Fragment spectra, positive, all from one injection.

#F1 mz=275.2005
55.0184(107) C3H3O+; 55.0548(110) C4H7+; 57.0705(62) C4H9+; 67.0546(94) C5H7+; 69.0702(91) C5H9+; 79.0543(133) C6H7+; 81.0700(117) C6H9+; 91.0544(121) C7H7+; 93.0699(165) C7H9+; 95.0488(114) C6H7O+; 95.0856(102) C7H11+; 105.0699(154) C8H9+; 109.0649(157) C7H9O+; 109.1010(77) C8H13+; 119.0856(228) C9H11+; 123.0804(102) C8H11O+; 125.0959(325) C8H13O+; 131.0854(80) C10H11+; 133.1014(156) C10H13+; 135.0802(139) C9H11O+; 137.0961(91) C9H13O+; 145.1010(135) C11H13+; 149.0962(126) C10H13O+; 151.1113(100) C10H15O+; 159.1162(80) C12H15+; 163.1118(63) C11H15O+; 165.0908(68) C10H13O2+; 173.1325(93) C13H17+; 177.1274(100) C12H17O+ loss of C6H10O; 183.1151(74); 187.1112(95) C13H15O+ loss of C5H12O; 191.1430(89) C13H19O+ loss of C5H8O; 229.1954(122) C17H25+ loss of CH2O2; 239.1786(80) C18H23+ loss of 2 H2O; 257.1905(158) C18H25O+ loss of H2O; 275.2003(999) C18H27O2+ precursor
ID: The ion is C18H27O2+. Confidence 1.00. RT 6.2 min.

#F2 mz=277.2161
55.0547(140) C4H7+; 67.0546(395) C5H7+; 69.0702(288) C5H9+; 71.0858(141) C5H11+; 79.0544(346) C6H7+; 81.0336(301) C5H5O+; 81.0700(441) C6H9+; 83.0492(96) C5H7O+; 83.0856(108) C6H11+; 91.0542(161) C7H7+; 93.0699(577) C7H9+; 95.0491(311) C6H7O+; 95.0855(250) C7H11+; 97.1012(75) C7H13+; 99.0805(102) C6H11O+; 105.0699(206) C8H9+; 107.0855(367) C8H11+; 109.0648(84) C7H9O+; 109.1012(194) C8H13+; 119.0855(175) C9H11+; 121.1012(209) C9H13+; 125.0961(75) C8H13O+; 133.1011(238) C10H13+; 135.1167(192) C10H15+; 147.1167(229) C11H15+; 149.1325(171) C11H17+; 151.1117(326) C10H15O+; 161.1324(173) C12H17+; 163.1480(94) C12H19+; 165.1274(183) C11H17O+; 171.1165(78); 175.1480(87) C13H19+; 179.1430(97) C12H19O+ loss of C6H10O; 231.2107(106) C17H27+ loss of CH2O2; 259.2057(98) C18H27O+ loss of H2O; 277.2161(999) C18H29O2+ precursor
ID: The ion is C18H29O2+. Confidence 1.00. RT 6.6 min.

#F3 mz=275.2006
67.0545(74) C5H7+; 69.0700(40) C5H9+; 79.0543(99) C6H7+; 81.0700(123) C6H9+; 91.0541(73) C7H7+; 93.0699(110) C7H9+; 95.0854(121) C7H11+; 97.0651(40) C6H9O+; 105.0699(51) C8H9+; 107.0854(94) C8H11+; 109.1012(70) C8H13+; 117.0697(38) C9H9+; 119.0855(132) C9H11+; 121.0646(54) C8H9O+; 121.1014(175) C9H13+; 131.0858(101) C10H11+; 133.1010(146) C10H13+; 135.0801(73) C9H11O+; 135.1168(65) C10H15+; 137.0958(49) C9H13O+; 143.0853(38) C11H11+; 145.1013(99) C11H13+; 147.1164(126) C11H15+; 157.1016(74) C12H13+; 159.1163(44) C12H15+; 161.0960(37) C11H13O+; 161.1327(36) C12H17+; 169.1005(37); 173.1329(62) C13H17+; 183.1165(38); 187.1481(39) C14H19+ loss of C4H8O2; 229.1949(65) C17H25+ loss of CH2O2; 239.1788(145) C18H23+ loss of 2 H2O; 247.2058(63) C17H27O+ loss of CO; 257.1905(139) C18H25O+ loss of H2O; 275.2005(999) C18H27O2+ precursor
ID: The ion is C18H27O2+. Confidence 1.00. RT 6.7 min.

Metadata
Source given for the study: environmental samples
MS platform: Q Exactive
Method: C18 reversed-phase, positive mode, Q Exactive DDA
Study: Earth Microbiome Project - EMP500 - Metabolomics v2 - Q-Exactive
